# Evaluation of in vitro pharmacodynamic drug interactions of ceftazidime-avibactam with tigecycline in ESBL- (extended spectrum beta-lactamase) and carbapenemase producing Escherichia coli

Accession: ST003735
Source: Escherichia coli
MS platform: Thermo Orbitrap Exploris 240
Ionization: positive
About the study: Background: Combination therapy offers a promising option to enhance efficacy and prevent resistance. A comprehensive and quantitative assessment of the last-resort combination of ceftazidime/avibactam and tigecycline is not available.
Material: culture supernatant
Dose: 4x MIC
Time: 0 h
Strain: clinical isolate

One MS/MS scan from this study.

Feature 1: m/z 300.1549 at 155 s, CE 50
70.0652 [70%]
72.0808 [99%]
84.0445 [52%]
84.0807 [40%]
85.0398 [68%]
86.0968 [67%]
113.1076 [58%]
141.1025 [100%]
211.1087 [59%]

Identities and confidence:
1 (300.1549): Best ion formula, uncertain: C13H22N3O5+. Confidence 0.59.
Assigned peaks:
  70.0652: C4H8N+
  72.0808: C4H10N+
  84.0445: C4H6NO+
  84.0807: C5H10N+
  85.0398: C3H5N2O+
  86.0968: C5H12N+
  113.1076: C6H13N2+
  141.1025: C7H13N2O+
